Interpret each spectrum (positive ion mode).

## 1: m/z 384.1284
384.1304 (int. 7) precursor
249.0676 (int. 10)
231.0473 (int. 46) C9H11O7+ (loss of C8H11NO2)
203.0631 (int. 4)
189.0395 (int. 10) C7H9O6+ (loss of C10H13NO3)
178.0391 (int. 6)
177.0409 (int. 10)
171.0291 (int. 10) C7H7O5+
159.0287 (int. 13) C6H7O5+
146.0525 (int. 5)
145.0499 (int. 39) C6H9O4+
136.0745 (int. 100) C8H10NO+
128.0433 (int. 7)
127.0381 (int. 64) C6H7O3+
120.0789 (int. 5) C8H10N+
109.0267 (int. 19) C6H5O2+
105.0167 (int. 37) C3H5O4+
91.0542 (int. 5) C7H7+
87.0076 (int. 11) C3H3O3+
85.0282 (int. 33) C4H5O2+
81.0325 (int. 8) C5H5O+
Best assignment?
Ion formula C17H22NO9+; adduct and structure open. Eluted at 2.6 min.

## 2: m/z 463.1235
463.1230 (int. 90) precursor
461.1935 (int. 27)
445.1163 (int. 56)
427.1012 (int. 32) C22H19O9+ (loss of 2 H2O)
409.0915 (int. 42) C22H17O8+ (loss of 3 H2O)
381.0967 (int. 26) C21H17O7+ (loss of CH6O4)
379.0720 (int. 17)
367.0828 (int. 84) C20H15O7+ (loss of C2H8O4)
354.1135 (int. 17)
344.0850 (int. 22)
343.0798 (int. 100) C18H15O7+ (loss of C4H8O4)
325.0663 (int. 41) C18H13O6+ (loss of C4H10O5)
314.0771 (int. 32)
313.0733 (int. 81) C10H17O11+ (loss of C12H6)
301.0712 (int. 15) C16H13O6+ (loss of C6H10O5)
298.1438 (int. 35)
285.1638 (int. 20)
267.1302 (int. 15)
267.0975 (int. 19)
245.0695 (int. 15)
148.0474 (int. 15)
127.0444 (int. 17)
Which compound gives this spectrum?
Ion formula C22H23O11+; adduct and structure open. Likely class: Flavonoids. Eluted at 2.6 min.

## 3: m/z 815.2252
653.1722 (int. 13)
348.0802 (int. 17)
347.0759 (int. 100) C17H15O8+
332.0507 (int. 12)
145.0483 (int. 4) C6H9O4+
127.0384 (int. 8) C6H7O3+
Best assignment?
C35H43O22+; most likely C35H42O22 as [M+H]+. No structure assigned. Eluted at 2.6 min.
Chance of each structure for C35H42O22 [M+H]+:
COc1cc(-c2oc3c(OC)c(O)cc(O)c3c(=O)c2OC2OC(COC(=O)CC(C)(O)CC(=O)OC3OC(CO)C(O)C(O)C3O)C(O)C(O)C2O)ccc1O: 0.16
not listed: 0.84

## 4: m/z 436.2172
418.2179 (int. 8)
383.1680 (int. 12) C19H27O8+ (loss of 2 H2O + NH3)
365.1521 (int. 10)
249.0585 (int. 34) C9H13O8+ (loss of C10H21NO2)
231.0499 (int. 62) C9H11O7+
213.0397 (int. 8) C9H9O6+
159.1169 (int. 7) C12H15+
159.0298 (int. 26) C6H7O5+
153.1285 (int. 30)
145.0479 (int. 46) C6H9O4+
136.1229 (int. 14)
135.1171 (int. 100) C10H15+
127.0384 (int. 63) C6H7O3+
121.1022 (int. 8) C9H13+
109.0263 (int. 16)
108.0871 (int. 8)
107.0845 (int. 33) C8H11+
105.0149 (int. 19)
95.0849 (int. 10) C7H11+
93.0702 (int. 54) C7H9+
87.0070 (int. 8) C3H3O3+
85.0280 (int. 44) C4H5O2+
What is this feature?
C19H34NO10+; most likely C19H30O10 as [M+NH4]+. No structure assigned. Likely class: Prenol lipids. Eluted at 2.6 min.

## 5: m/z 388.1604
388.1559 (int. 42) precursor
250.0615 (int. 9)
249.0609 (int. 67) C9H13O8+ (loss of C8H13NO)
248.0750 (int. 11) C9H14NO7+ (loss of C8H12O2)
231.1000 (int. 7) C14H15O3+ (loss of C3H11NO6)
231.0473 (int. 82) C9H11O7+ (loss of C8H15NO2)
205.0485 (int. 12) C11H9O4+ (loss of C6H17NO5)
201.1168 (int. 8)
189.0401 (int. 10) C7H9O6+ (loss of C10H17NO3)
177.0466 (int. 7)
177.0119 (int. 7)
159.0279 (int. 20) C6H7O5+
147.0287 (int. 11) C5H7O5+
145.0486 (int. 100) C6H9O4+
127.0382 (int. 81) C6H7O3+
109.0268 (int. 20) C6H5O2+
105.0682 (int. 6) C8H9+
105.0439 (int. 10)
105.0177 (int. 43) C3H5O4+
97.0269 (int. 13) C5H5O2+
87.0077 (int. 10) C3H3O3+
85.0269 (int. 32) C4H5O2+
Best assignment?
C17H26NO9+; most likely C17H22O9 as [M+NH4]+. No structure assigned. Likely class: Organooxygen compounds. Eluted at 2.6 min.
Chance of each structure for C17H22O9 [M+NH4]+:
O=C(O)CC(=O)OCC1OC(OCCc2ccccc2)C(O)C(O)C1O (in silico): 0.19
not listed: 0.81

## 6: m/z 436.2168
436.2132 (int. 9) precursor
401.1868 (int. 5)
383.1671 (int. 8) C19H27O8+ (loss of 2 H2O + NH3)
347.1463 (int. 8) C19H23O6+ (loss of H11NO4)
276.1214 (int. 7)
258.1089 (int. 6)
249.0583 (int. 30) C9H13O8+ (loss of C10H21NO2)
231.0488 (int. 46) C9H11O7+
159.0286 (int. 16) C6H7O5+
153.1275 (int. 14) C10H17O+
145.0482 (int. 53) C6H9O4+
137.1306 (int. 5) C10H17+
136.1185 (int. 10)
135.1157 (int. 100) C10H15+
127.0381 (int. 51) C6H7O3+
109.0267 (int. 13) C6H5O2+
107.0849 (int. 40) C8H11+
105.0177 (int. 21) C3H5O4+
97.0278 (int. 6) C5H5O2+
95.0843 (int. 7) C7H11+
93.0684 (int. 24) C7H9+
85.0269 (int. 18) C4H5O2+
What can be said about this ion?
C19H34NO10+; most likely C19H30O10 as [M+NH4]+. No structure assigned. Likely class: Prenol lipids. Eluted at 2.6 min.
Chance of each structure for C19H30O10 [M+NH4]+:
CC(C)C1=CC(OC2OC(COC(=O)CC(=O)O)C(O)C(O)C2O)C(C)(O)CC1: 0.16
CC(C)C1=C(OC2OC(COC(=O)CC(=O)O)C(O)C(O)C2O)CC(C)(O)CC1: 0.06
not listed: 0.78

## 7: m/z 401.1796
383.1686 (int. 81) C19H27O8+ (loss of H2O)
365.1585 (int. 40) C19H25O7+ (loss of 2 H2O)
347.1496 (int. 55) C19H23O6+ (loss of 3 H2O)
321.1701 (int. 33) C18H25O5+ (loss of CH4O4)
261.1473 (int. 49) C16H21O3+ (loss of C3H8O6)
249.0620 (int. 16)
231.0478 (int. 49) C9H11O7+ (loss of C10H18O2)
207.1340 (int. 18)
165.1252 (int. 20) C11H17O+
159.0269 (int. 30) C6H7O5+
153.1249 (int. 30)
145.0485 (int. 90) C6H9O4+
137.1306 (int. 20) C10H17+
135.1154 (int. 71) C10H15+
127.0378 (int. 100) C6H7O3+
109.0304 (int. 21)
107.0855 (int. 18) C8H11+
105.0175 (int. 70) C3H5O4+
99.0436 (int. 16) C5H7O2+
97.0282 (int. 21) C5H5O2+
93.0690 (int. 26) C7H9+
85.0279 (int. 48) C4H5O2+
Identity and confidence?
C19H29O9+; most likely C19H28O9 as [M+H]+. No structure assigned. Eluted at 2.6 min.

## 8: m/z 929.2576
768.2065 (int. 7)
767.2049 (int. 14)
318.0674 (int. 17)
317.0640 (int. 100) C16H13O7+
302.0426 (int. 6)
289.0944 (int. 9)
271.0755 (int. 7) C19H11O2+
163.0590 (int. 5) C6H11O5+
145.0494 (int. 10) C6H9O4+
127.0360 (int. 20)
97.0281 (int. 6) C5H5O2+
What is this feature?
Ion formula C40H49O25+; adduct and structure open. Eluted at 2.7 min.

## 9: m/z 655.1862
509.1309 (int. 8) C23H25O13+ (loss of C6H10O4)
349.0807 (int. 5)
348.0774 (int. 18)
347.0754 (int. 100) C17H15O8+
332.0525 (int. 24)
Annotation?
Ion formula C29H35O17+; adduct and structure open. Likely class: Flavonoids. Eluted at 2.7 min.

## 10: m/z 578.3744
578.3725 (int. 100) precursor
563.3394 (int. 3)
562.3484 (int. 15)
562.2252 (int. 4)
561.3455 (int. 40) C25H53O13+ (loss of NH3)
532.2439 (int. 3)
441.2612 (int. 2)
433.1087 (int. 3)
389.7116 (int. 3)
373.2666 (int. 2)
309.1924 (int. 4)
271.0625 (int. 11)
249.1131 (int. 3) C14H17O4+
221.1318 (int. 3) C17H17+
206.0444 (int. 7) C10H8NO4+
191.1221 (int. 3)
181.0508 (int. 3)
177.1142 (int. 11)
147.1006 (int. 13) C7H15O3+
133.0846 (int. 16) C6H13O3+
103.0738 (int. 19) C5H11O2+
89.0587 (int. 16) C4H9O2+
What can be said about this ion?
Ion formula C25H56NO13+; adduct and structure open. Likely class: Organooxygen compounds. Eluted at 2.8 min.

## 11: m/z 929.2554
768.2052 (int. 6)
767.2059 (int. 12)
665.1416 (int. 5) C22H33O23+
609.1827 (int. 6)
451.1427 (int. 5)
318.0675 (int. 15)
317.0645 (int. 100) C16H13O7+
307.1015 (int. 9) C12H19O9+
302.0403 (int. 7)
301.0687 (int. 7) C16H13O6+
289.0912 (int. 5) C12H17O8+
271.0797 (int. 8) C12H15O7+
205.0706 (int. 5) C8H13O6+
187.0609 (int. 6) C8H11O5+
163.0725 (int. 5)
163.0578 (int. 5)
145.0497 (int. 9) C6H9O4+
127.0372 (int. 14) C6H7O3+
97.0289 (int. 5) C5H5O2+
What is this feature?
Ion formula C40H49O25+; adduct and structure open. Eluted at 2.8 min.

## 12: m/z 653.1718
348.0783 (int. 22)
347.0755 (int. 100) C17H15O8+
332.0522 (int. 22)
145.0487 (int. 5) C6H9O4+
127.0389 (int. 7) C6H7O3+
Which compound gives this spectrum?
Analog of Spinacetin 3-gentiobioside (COc1cc(-c2oc3cc(O)c(OC)c(O)c3c(=O)c2OC2OC(COC3OC(CO)C(O)C(O)C3O)C(O)C(O)C2O)ccc1O); mass difference -18.0106, -H2O. Ion formula C29H33O17+. Reads as water lost: an anhydro form, or an in-source dehydration ion of the same compound. The formula is firmer than the structure. Eluted at 2.9 min.

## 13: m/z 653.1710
348.0798 (int. 17)
347.0756 (int. 100) C17H15O8+
332.0515 (int. 20)
223.1332 (int. 14) C13H19O3+
205.1231 (int. 5) C13H17O2+
149.0591 (int. 7) C9H9O2+
145.0471 (int. 5)
127.0388 (int. 4) C6H7O3+
What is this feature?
Ion formula C29H33O17+; adduct and structure open. Eluted at 3.0 min.

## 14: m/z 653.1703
349.0797 (int. 4)
348.0769 (int. 25)
347.0755 (int. 100) C17H15O8+
332.0511 (int. 27)
317.0282 (int. 4) C15H9O8+
145.0489 (int. 6) C6H9O4+
127.0373 (int. 7) C6H7O3+
Best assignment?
Level 3: related to the [M+H]+ ion of Spinacetin 3-gentiobioside, COc1cc(-c2oc3cc(O)c(OC)c(O)c3c(=O)c2OC2OC(COC3OC(CO)C(O)C(O)C3O)C(O)C(O)C2O)ccc1O, with -H2O (-18.0106 Da). That gives C29H33O17+. Most simply water lost: an anhydro form, or an in-source dehydration ion of the same compound, position undetermined. The formula is firmer than the structure. Eluted at 3.0 min.

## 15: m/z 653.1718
348.0787 (int. 18)
347.0749 (int. 100) C17H15O8+
332.0514 (int. 11)
145.0477 (int. 6) C6H9O4+
127.0377 (int. 7) C6H7O3+
Identity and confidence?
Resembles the [M+H]+ spectrum of Spinacetin 3-gentiobioside (COc1cc(-c2oc3cc(O)c(OC)c(O)c3c(=O)c2OC2OC(COC3OC(CO)C(O)C(O)C3O)C(O)C(O)C2O)ccc1O, m/z 671.1818); the precursor differs by -H2O. That gives C29H33O17+. Reads as water lost: an anhydro form, or an in-source dehydration ion of the same compound. The link is tentative. Eluted at 3.0 min.

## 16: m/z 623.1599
621.3271 (int. 17)
324.1586 (int. 8)
323.2575 (int. 10)
321.2462 (int. 21)
319.0737 (int. 15)
318.0663 (int. 38)
317.0632 (int. 100) C16H13O7+
317.0188 (int. 9)
305.2493 (int. 31)
302.0403 (int. 9)
221.0701 (int. 8)
217.0556 (int. 8) C5H13O9+
207.0592 (int. 15)
201.0545 (int. 8) C12H9O3+
181.0447 (int. 8)
169.1257 (int. 9)
149.0944 (int. 9) C10H13O+
145.0483 (int. 10) C6H9O4+
111.0792 (int. 10) C7H11O+
109.0290 (int. 8) C6H5O2+
85.0288 (int. 8) C4H5O2+
81.0721 (int. 10)
Which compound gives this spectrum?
Ion formula C28H31O16+; adduct and structure open. Eluted at 3.0 min.

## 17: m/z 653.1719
348.0785 (int. 25)
347.0753 (int. 100) C17H15O8+
332.0533 (int. 13)
145.0487 (int. 5) C6H9O4+
127.0396 (int. 5) C6H7O3+
Identity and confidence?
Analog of Spinacetin 3-gentiobioside (COc1cc(-c2oc3cc(O)c(OC)c(O)c3c(=O)c2OC2OC(COC3OC(CO)C(O)C(O)C3O)C(O)C(O)C2O)ccc1O); mass difference -18.0106, -H2O. That gives C29H33O17+. Probably water lost: an anhydro form, or an in-source dehydration ion of the same compound; the site is not known. The link is tentative. Eluted at 3.1 min.

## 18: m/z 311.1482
311.1484 (int. 28) precursor
309.1692 (int. 4)
294.1526 (int. 5)
293.1380 (int. 36) C16H21O5+ (loss of H2O)
283.1552 (int. 8) C15H23O5+ (loss of CO)
167.1056 (int. 24) C10H15O2+ (loss of C6H8O4)
150.0968 (int. 8)
149.0951 (int. 83) C10H13O+ (loss of C6H10O5)
145.0495 (int. 8) C6H9O4+ (loss of C10H14O2)
139.1133 (int. 6)
131.0838 (int. 9) C10H11+ (loss of C6H12O6)
127.0388 (int. 15) C6H7O3+ (loss of C10H16O3)
122.1052 (int. 11)
121.1001 (int. 100) C9H13+ (loss of C7H10O6)
119.0857 (int. 17) C9H11+ (loss of C7H12O6)
117.0911 (int. 11) C6H13O2+ (loss of C10H10O4)
109.0249 (int. 5)
107.0852 (int. 16) C8H11+
93.0701 (int. 17) C7H9+
91.0563 (int. 5)
85.0271 (int. 4) C4H5O2+
79.0525 (int. 8) C6H7+
What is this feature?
Ion formula C16H23O6+; adduct and structure open. Eluted at 3.1 min.

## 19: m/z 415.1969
413.2109 (int. 7)
379.6656 (int. 5)
312.1557 (int. 7)
311.1496 (int. 50) C16H23O6+ (loss of C4H8O3)
294.1357 (int. 5)
293.1363 (int. 11) C16H21O5+ (loss of C4H10O4)
283.1556 (int. 9) C15H23O5+ (loss of C5H8O4)
253.1773 (int. 7) C15H25O3+ (loss of C5H6O6)
167.1037 (int. 35)
167.0669 (int. 6)
155.0944 (int. 6)
149.0957 (int. 51) C10H13O+
145.0487 (int. 14) C6H9O4+
139.1071 (int. 6)
127.0369 (int. 8)
122.1050 (int. 8)
121.1008 (int. 100) C9H13+
119.0850 (int. 36) C9H11+
109.0250 (int. 9)
97.0295 (int. 7) C5H5O2+
93.0684 (int. 22) C7H9+
75.0439 (int. 7) C3H7O2+
What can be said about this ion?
Ion formula C20H31O9+; adduct and structure open. Eluted at 3.1 min.

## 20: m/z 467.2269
467.2223 (int. 16) precursor
449.2066 (int. 6)
239.1567 (int. 7)
231.0476 (int. 10) C9H11O7+
219.1702 (int. 7)
204.1889 (int. 6)
203.1747 (int. 13)
202.1647 (int. 25)
201.1629 (int. 100) C15H21+
163.1118 (int. 8) C11H15O+
159.1161 (int. 24) C12H15+
159.0271 (int. 7) C6H7O5+
147.0971 (int. 6)
145.1002 (int. 45) C11H13+
145.0503 (int. 9) C6H9O4+
133.0994 (int. 20) C10H13+
127.0363 (int. 15)
121.1002 (int. 20) C9H13+
109.1004 (int. 7) C8H13+
105.0160 (int. 7)
95.0852 (int. 7) C7H11+
81.0661 (int. 7)
What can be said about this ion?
Ion formula C24H35O9+; adduct and structure open. Likely class: Prenol lipids. Eluted at 3.3 min.

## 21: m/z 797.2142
797.2088 (int. 6) precursor
348.0787 (int. 15)
347.0756 (int. 100) C17H15O8+
332.0488 (int. 9)
307.1046 (int. 5)
289.0905 (int. 11) C12H17O8+
271.0792 (int. 8) C12H15O7+
163.0599 (int. 4) C6H11O5+
145.0485 (int. 23) C6H9O4+
127.0373 (int. 18) C6H7O3+
Which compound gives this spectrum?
Ion formula C35H41O21+; adduct and structure open. Eluted at 3.5 min.

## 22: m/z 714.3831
714.3848 (int. 100) precursor
697.3737 (int. 9)
696.3720 (int. 17) C35H50N7O8+ (loss of H2O)
615.3162 (int. 6) C30H43N6O8+ (loss of C5H9NO)
518.2622 (int. 15)
500.2555 (int. 5)
490.2625 (int. 7)
474.2369 (int. 4)
417.2117 (int. 8)
377.1697 (int. 5)
360.1938 (int. 11)
358.1737 (int. 5)
304.1372 (int. 4)
294.1859 (int. 5)
294.1358 (int. 4) C16H16N5O+
256.1277 (int. 6)
199.1092 (int. 5)
197.1275 (int. 31) C10H17N2O2+
190.1294 (int. 5) C6H16N5O2+
169.1340 (int. 36) C9H17N2O+
136.0757 (int. 10) C8H10NO+
97.0254 (int. 4)
Identity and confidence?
C35H52N7O9+; most likely C35H51N7O9 as [M+H]+. No structure assigned. Likely class: Carboxylic acids and derivatives. Eluted at 3.6 min.
Chance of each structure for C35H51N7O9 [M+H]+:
CC(C)C1NC(=O)C2CCCN2C(=O)C(C(C)C)NC(=O)C2CCCN2C(=O)C(C(C)O)NC(=O)CNC(=O)C(Cc2ccc(O)cc2)NC1=O (in silico): 0.21
not listed: 0.79

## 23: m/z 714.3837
714.3812 (int. 100) precursor
697.3712 (int. 6)
696.3721 (int. 12) C35H50N7O8+ (loss of H2O)
687.3830 (int. 3)
615.3218 (int. 3)
518.2589 (int. 7)
500.2502 (int. 4) C25H34N5O6+
417.2143 (int. 3)
405.1176 (int. 7)
375.0776 (int. 2)
369.1164 (int. 2)
360.1876 (int. 5)
322.1489 (int. 2)
294.1792 (int. 2) C15H24N3O3+
263.1385 (int. 2) C14H19N2O3+
256.1262 (int. 3)
238.1158 (int. 3)
221.0872 (int. 4) C6H13N4O5+
207.0641 (int. 3)
197.1279 (int. 17) C10H17N2O2+
169.1324 (int. 22) C9H17N2O+
136.0741 (int. 6) C8H10NO+
Best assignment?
C35H52N7O9+; most likely C35H51N7O9 as [M+H]+. No structure assigned. Likely class: Carboxylic acids and derivatives. Eluted at 3.6 min.
Chance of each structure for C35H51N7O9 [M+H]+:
CC(C)C1NC(=O)C2CCCN2C(=O)C(C(C)C)NC(=O)C2CCCN2C(=O)C(C(C)O)NC(=O)CNC(=O)C(Cc2ccc(O)cc2)NC1=O (in silico): 0.21
not listed: 0.79

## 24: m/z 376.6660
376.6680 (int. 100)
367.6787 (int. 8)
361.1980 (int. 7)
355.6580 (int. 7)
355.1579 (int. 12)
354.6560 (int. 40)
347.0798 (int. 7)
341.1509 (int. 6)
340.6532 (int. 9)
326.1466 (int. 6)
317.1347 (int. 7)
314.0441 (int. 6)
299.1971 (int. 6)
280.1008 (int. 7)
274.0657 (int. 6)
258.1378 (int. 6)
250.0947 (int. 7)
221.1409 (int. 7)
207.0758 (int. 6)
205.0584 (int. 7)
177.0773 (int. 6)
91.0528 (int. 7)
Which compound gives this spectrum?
Unassigned. Eluted at 3.6 min.

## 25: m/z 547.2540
547.2487 (int. 25) precursor
487.2320 (int. 38) C27H35O8+ (loss of C2H4O2)
470.2233 (int. 35)
469.2211 (int. 100) C27H33O7+ (loss of C2H6O3)
452.2157 (int. 47)
451.2137 (int. 83) C27H31O6+ (loss of C2H8O4)
441.2248 (int. 42) C26H33O6+ (loss of C3H6O4)
433.1993 (int. 35) C27H29O5+ (loss of C2H10O5)
424.2132 (int. 28)
423.2122 (int. 56) C26H31O5+ (loss of C3H8O5)
405.2060 (int. 41) C26H29O4+ (loss of C3H10O6)
389.1971 (int. 17) C22H29O6+ (loss of C7H10O4)
377.2098 (int. 20) C25H29O3+ (loss of C4H10O7)
356.1862 (int. 18)
355.1870 (int. 34) C22H27O4+ (loss of C7H12O6)
309.1816 (int. 25) C21H25O2+
285.1496 (int. 19) C18H21O3+
214.1617 (int. 19)
183.1154 (int. 22) C14H15+
157.1001 (int. 17) C12H13+
147.1146 (int. 25)
145.1003 (int. 21) C11H13+
What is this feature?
Ion formula C29H39O10+; adduct and structure open. Eluted at 3.7 min.

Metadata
Organism or sample type: Citrus sinensis
Acquired on: maXis 4G
Material: leaf
Extract: ethanol (100%)
Study: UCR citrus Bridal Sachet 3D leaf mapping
